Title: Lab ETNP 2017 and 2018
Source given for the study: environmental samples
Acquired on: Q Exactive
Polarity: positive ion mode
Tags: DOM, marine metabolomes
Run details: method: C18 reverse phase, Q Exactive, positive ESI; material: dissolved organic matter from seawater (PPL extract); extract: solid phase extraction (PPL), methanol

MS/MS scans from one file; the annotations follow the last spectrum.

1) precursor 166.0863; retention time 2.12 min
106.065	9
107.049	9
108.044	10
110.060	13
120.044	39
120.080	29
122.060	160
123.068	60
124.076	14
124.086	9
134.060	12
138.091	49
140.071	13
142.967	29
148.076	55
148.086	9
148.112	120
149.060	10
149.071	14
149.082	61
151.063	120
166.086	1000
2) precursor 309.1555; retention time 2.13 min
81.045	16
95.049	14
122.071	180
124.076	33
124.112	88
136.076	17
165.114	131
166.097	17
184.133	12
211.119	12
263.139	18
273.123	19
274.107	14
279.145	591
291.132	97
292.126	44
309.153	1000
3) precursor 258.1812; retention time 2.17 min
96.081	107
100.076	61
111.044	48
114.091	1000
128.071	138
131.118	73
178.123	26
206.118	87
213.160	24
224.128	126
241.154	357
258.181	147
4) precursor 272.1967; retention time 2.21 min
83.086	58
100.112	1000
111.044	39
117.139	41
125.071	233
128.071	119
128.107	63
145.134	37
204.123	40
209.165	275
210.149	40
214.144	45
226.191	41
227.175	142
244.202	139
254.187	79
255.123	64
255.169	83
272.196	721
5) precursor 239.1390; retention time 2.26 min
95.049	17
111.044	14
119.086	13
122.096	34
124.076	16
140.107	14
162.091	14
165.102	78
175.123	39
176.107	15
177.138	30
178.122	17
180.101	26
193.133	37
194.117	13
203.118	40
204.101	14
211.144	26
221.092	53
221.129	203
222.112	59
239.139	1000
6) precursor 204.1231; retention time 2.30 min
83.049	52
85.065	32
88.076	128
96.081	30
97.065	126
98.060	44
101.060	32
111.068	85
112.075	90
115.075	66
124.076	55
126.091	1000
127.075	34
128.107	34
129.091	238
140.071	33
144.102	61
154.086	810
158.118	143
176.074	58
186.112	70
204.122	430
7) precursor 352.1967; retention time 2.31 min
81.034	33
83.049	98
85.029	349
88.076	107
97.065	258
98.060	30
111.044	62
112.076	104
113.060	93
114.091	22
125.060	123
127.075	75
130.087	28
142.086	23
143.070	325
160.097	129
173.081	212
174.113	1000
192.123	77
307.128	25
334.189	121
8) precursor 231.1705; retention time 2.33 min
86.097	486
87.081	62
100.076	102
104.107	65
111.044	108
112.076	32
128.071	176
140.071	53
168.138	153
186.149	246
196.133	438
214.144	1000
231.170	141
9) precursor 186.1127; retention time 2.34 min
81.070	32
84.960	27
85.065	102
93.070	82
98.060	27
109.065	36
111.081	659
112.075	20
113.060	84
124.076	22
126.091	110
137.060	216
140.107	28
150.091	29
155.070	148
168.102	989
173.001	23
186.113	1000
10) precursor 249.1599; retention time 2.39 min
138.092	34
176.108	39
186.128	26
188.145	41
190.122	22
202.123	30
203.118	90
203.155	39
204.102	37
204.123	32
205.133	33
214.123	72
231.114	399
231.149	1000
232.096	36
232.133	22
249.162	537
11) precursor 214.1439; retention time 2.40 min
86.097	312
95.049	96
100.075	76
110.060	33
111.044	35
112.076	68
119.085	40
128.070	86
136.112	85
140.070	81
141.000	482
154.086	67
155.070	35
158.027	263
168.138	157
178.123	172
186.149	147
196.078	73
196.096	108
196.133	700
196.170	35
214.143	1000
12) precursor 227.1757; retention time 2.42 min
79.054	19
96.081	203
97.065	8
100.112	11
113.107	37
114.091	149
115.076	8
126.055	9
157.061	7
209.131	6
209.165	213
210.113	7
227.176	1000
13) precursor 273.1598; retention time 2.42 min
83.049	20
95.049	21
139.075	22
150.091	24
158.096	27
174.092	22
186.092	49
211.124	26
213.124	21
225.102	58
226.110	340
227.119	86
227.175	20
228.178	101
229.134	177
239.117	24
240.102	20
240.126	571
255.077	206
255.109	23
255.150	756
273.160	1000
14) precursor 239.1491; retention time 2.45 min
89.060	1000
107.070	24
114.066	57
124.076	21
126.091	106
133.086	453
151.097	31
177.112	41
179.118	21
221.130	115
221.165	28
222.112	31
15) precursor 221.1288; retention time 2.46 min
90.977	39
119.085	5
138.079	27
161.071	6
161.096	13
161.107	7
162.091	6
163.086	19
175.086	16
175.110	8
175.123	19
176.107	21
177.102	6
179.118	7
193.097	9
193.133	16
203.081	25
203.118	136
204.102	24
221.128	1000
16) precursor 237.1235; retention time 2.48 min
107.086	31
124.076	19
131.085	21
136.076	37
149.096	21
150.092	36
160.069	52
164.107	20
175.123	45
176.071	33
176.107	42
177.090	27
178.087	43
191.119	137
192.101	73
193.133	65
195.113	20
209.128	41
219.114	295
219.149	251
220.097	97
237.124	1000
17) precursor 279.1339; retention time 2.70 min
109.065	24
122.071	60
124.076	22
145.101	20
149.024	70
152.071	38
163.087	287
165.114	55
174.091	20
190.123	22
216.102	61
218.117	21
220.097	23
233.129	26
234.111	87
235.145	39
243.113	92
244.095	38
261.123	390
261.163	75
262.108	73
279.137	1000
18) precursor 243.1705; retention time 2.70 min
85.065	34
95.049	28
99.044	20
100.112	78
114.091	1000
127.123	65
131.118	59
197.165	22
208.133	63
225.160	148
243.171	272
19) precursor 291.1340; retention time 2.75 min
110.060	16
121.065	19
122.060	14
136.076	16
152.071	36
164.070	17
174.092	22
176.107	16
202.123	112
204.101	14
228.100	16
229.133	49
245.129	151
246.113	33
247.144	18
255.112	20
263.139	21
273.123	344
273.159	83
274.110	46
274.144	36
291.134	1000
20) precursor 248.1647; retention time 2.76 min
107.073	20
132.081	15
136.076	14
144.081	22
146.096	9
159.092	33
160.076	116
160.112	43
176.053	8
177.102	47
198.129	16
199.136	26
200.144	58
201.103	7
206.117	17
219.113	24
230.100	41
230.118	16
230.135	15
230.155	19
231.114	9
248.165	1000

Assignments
1 (166.0863): Ion formula C9H12NO2+; adduct and structure open.
Fragment ions: 106.065 C7H8N+ | 107.049 C7H7O+ | 108.044 C6H6NO+ | 110.060 C6H8NO+ | 120.044 C7H6NO+ | 120.080 C8H10N+ | 122.060 C7H8NO+ | 123.068 C7H9NO+• | 124.076 C7H10NO+ | 134.060 C8H8NO+ | 138.091 C8H12NO+ | 140.071 C7H10NO2+ | 148.076 C9H10NO+ | 149.060 C9H9O2+ | 151.063 C8H9NO2+• | 166.086 C9H12NO2+ (precursor)
2 (309.1555): Unknown.
3 (258.1812): C12H24N3O3+; most likely C12H23N3O3 as [M+H]+. No structure assigned. Class: Fatty Acyls. (p = 0.97).
Fragment ions: 96.081 C6H10N+ | 100.076 C5H10NO+ | 111.044 C6H7O2+ | 114.091 C6H12NO+ | 128.071 C6H10NO2+ | 131.118 C6H15N2O+ | 241.154 C12H21N2O3+ | 258.181 C12H24N3O3+ (precursor)
Possible structures for C12H23N3O3 [M+H]+ (probability): NC(=O)CCCCCNC(=O)CCCCC(N)=O (in silico), p=18% | other, p=82%
4 (272.1967): C13H26N3O3+; most likely C13H25N3O3 as [M+H]+. No structure assigned. (p = 0.78).
Fragment ions: 83.086 C6H11+ | 100.112 C6H14N+ | 117.139 C6H17N2+ | 125.071 C6H9N2O+ | 128.071 C6H10NO2+ | 128.107 C7H14NO+ | 209.165 C12H21N2O+ | 210.149 C12H20NO2+ | 214.144 C11H20NO3+ | 226.191 C12H24N3O+ | 227.175 C12H23N2O2+ | 244.202 C12H26N3O2+ | 254.187 C13H24N3O2+ | 272.196 C13H26N3O3+ (precursor)
5 (239.1390): Ion formula C12H19N2O3+; adduct and structure open.
Fragment ions: 95.049 C6H7O+ | 111.044 C6H7O2+ | 119.086 C9H11+ | 122.096 C8H12N+ | 124.076 C7H10NO+ | 140.107 C8H14NO+ | 162.091 C10H12NO+ | 165.102 C9H13N2O+ | 175.123 C11H15N2+ | 176.107 C11H14NO+ | 177.138 C11H17N2+ | 178.122 C11H16NO+ | 180.101 C10H14NO2+ | 193.133 C11H17N2O+ | 194.117 C11H16NO2+ | 203.118 C12H15N2O+ | 204.101 C12H14NO2+ | 211.144 C11H19N2O2+ | 221.129 C12H17N2O2+ | 222.112 C12H16NO3+ | 239.139 C12H19N2O3+ (precursor)
6 (204.1231): Ion formula C9H18NO4+; adduct and structure open.
Fragment ions: 83.049 C5H7O+ | 88.076 C4H10NO+ | 97.065 C6H9O+ | 98.060 C5H8NO+ | 112.075 C6H10NO+ | 115.075 C6H11O2+ | 124.076 C7H10NO+ | 126.091 C7H12NO+ | 129.091 C7H13O2+ | 144.102 C7H14NO2+ | 154.086 C8H12NO2+ | 158.118 C8H16NO2+ | 186.112 C9H16NO3+ | 204.122 C9H18NO4+ (precursor)
7 (352.1967): Tentative composition C15H30NO8+. (p = 0.90).
Fragment ions: 83.049 C5H7O+ | 85.029 C4H5O2+ | 88.076 C4H10NO+ | 97.065 C6H9O+ | 111.044 C6H7O2+ | 112.076 C6H10NO+ | 113.060 C6H9O2+ | 125.060 C7H9O2+ | 127.075 C7H11O2+ | 143.070 C7H11O3+ | 160.097 C7H14NO3+ | 173.081 C8H13O4+ | 174.113 C8H16NO3+ | 192.123 C8H18NO4+
8 (231.1705): Ion formula C11H23N2O3+; adduct and structure open. Class: Fatty Acyls. (p = 1.00).
Fragment ions: 86.097 C5H12N+ | 87.081 C5H11O+ | 100.076 C5H10NO+ | 104.107 C5H14NO+ | 111.044 C6H7O2+ | 128.071 C6H10NO2+ | 168.138 C10H18NO+ | 186.149 C10H20NO2+ | 196.133 C11H18NO2+ | 214.144 C11H20NO3+ | 231.170 C11H23N2O3+ (precursor)
9 (186.1127): Ion formula C9H16NO3+; adduct and structure open. (p = 1.00).
Fragment ions: 85.065 C5H9O+ | 93.070 C7H9+ | 111.081 C7H11O+ | 113.060 C6H9O2+ | 126.091 C7H12NO+ | 137.060 C8H9O2+ | 155.070 C8H11O3+ | 168.102 C9H14NO2+ | 186.113 C9H16NO3+ (precursor)
10 (249.1599): Not annotated.
11 (214.1439): Ion formula C11H20NO3+; adduct and structure open. (p = 1.00).
Fragment ions: 86.097 C5H12N+ | 95.049 C6H7O+ | 100.075 C5H10NO+ | 110.060 C6H8NO+ | 111.044 C6H7O2+ | 112.076 C6H10NO+ | 119.085 C9H11+ | 128.070 C6H10NO2+ | 136.112 C9H14N+ | 140.070 C7H10NO2+ | 154.086 C8H12NO2+ | 155.070 C8H11O3+ | 168.138 C10H18NO+ | 178.123 C11H16NO+ | 186.149 C10H20NO2+ | 196.133 C11H18NO2+ | 214.143 C11H20NO3+ (precursor)
12 (227.1757): Ion formula C12H23N2O2+; adduct and structure open. (p = 0.99).
Fragment ions: 79.054 C6H7+ | 96.081 C6H10N+ | 100.112 C6H14N+ | 113.107 C6H13N2+ | 114.091 C6H12NO+ | 126.055 C6H8NO2+ | 209.165 C12H21N2O+ | 227.176 C12H23N2O2+ (precursor)
13 (273.1598): C16H21N2O2+; most likely C16H20N2O2 as [M+H]+. No structure assigned. (p = 0.86).
Fragment ions: 186.092 C12H12NO+ | 225.102 C14H13N2O+ | 226.110 C14H14N2O+• | 229.134 C14H17N2O+ | 240.126 C15H16N2O+• | 255.150 C16H19N2O+ | 273.160 C16H21N2O2+ (precursor)
14 (239.1491): C10H23O6+; most likely C10H22O6 as [M+H]+. No structure assigned. Class: Organooxygen compounds.
Fragment ions: 89.060 C4H9O2+ | 133.086 C6H13O3+ | 177.112 C8H17O4+
Possible structures for C10H22O6 [M+H]+ (probability): pentaethylene glycol, OCCOCCOCCOCCOCCO, p=30% | other, p=70%
15 (221.1288): Ion formula C12H17N2O2+; adduct and structure open. (p = 0.99).
Fragment ions: 138.079 C7H10N2O+• | 161.071 C9H9N2O+ | 161.096 C11H13O+ | 161.107 C10H13N2+ | 162.091 C10H12NO+ | 163.086 C9H11N2O+ | 175.086 C10H11N2O+ | 175.123 C11H15N2+ | 176.107 C11H14NO+ | 177.102 C10H13N2O+ | 179.118 C10H15N2O+ | 193.097 C10H13N2O2+ | 193.133 C11H17N2O+ | 203.118 C12H15N2O+ | 204.102 C12H14NO2+ | 221.128 C12H17N2O2+ (precursor)
16 (237.1235): Ion formula C12H17N2O3+; adduct and structure open.
Fragment ions: 107.086 C8H11+ | 124.076 C7H10NO+ | 131.085 C10H11+ | 136.076 C8H10NO+ | 149.096 C10H13O+ | 150.092 C9H12NO+ | 164.107 C10H14NO+ | 175.123 C11H15N2+ | 176.071 C10H10NO2+ | 176.107 C11H14NO+ | 177.090 C11H13O2+ | 178.087 C10H12NO2+ | 192.101 C11H14NO2+ | 193.133 C11H17N2O+ | 195.113 C10H15N2O2+ | 209.128 C11H17N2O2+ | 219.114 C12H15N2O2+ | 220.097 C12H14NO3+ | 237.124 C12H17N2O3+ (precursor)
17 (279.1339): Unknown.
18 (243.1705): C12H23N2O3+; most likely C12H22N2O3 as [M+H]+. No structure assigned.
Fragment ions: 100.112 C6H14N+ | 114.091 C6H12NO+ | 127.123 C7H15N2+ | 131.118 C6H15N2O+ | 208.133 C12H18NO2+ | 225.160 C12H21N2O2+ | 243.171 C12H23N2O3+ (precursor)
19 (291.1340): Ion formula C15H19N2O4+; adduct and structure open.
Fragment ions: 110.060 C6H8NO+ | 121.065 C8H9O+ | 122.060 C7H8NO+ | 136.076 C8H10NO+ | 152.071 C8H10NO2+ | 164.070 C9H10NO2+ | 174.092 C11H12NO+ | 176.107 C11H14NO+ | 202.123 C13H16NO+ | 229.133 C14H17N2O+ | 245.129 C14H17N2O2+ | 246.113 C14H16NO3+ | 247.144 C14H19N2O2+ | 263.139 C14H19N2O3+ | 273.123 C15H17N2O3+ | 291.134 C15H19N2O4+ (precursor)
20 (248.1647): Ion formula C15H22NO2+; adduct and structure open. (p = 0.98).
Fragment ions: 107.073 C7H9N+• | 132.081 C9H10N+ | 136.076 C8H10NO+ | 144.081 C10H10N+ | 146.096 C10H12N+ | 160.076 C10H10NO+ | 160.112 C11H14N+ | 198.129 C14H16N+ | 199.136 C14H17N+• | 200.144 C14H18N+ | 206.117 C12H16NO2+ | 248.165 C15H22NO2+ (precursor)
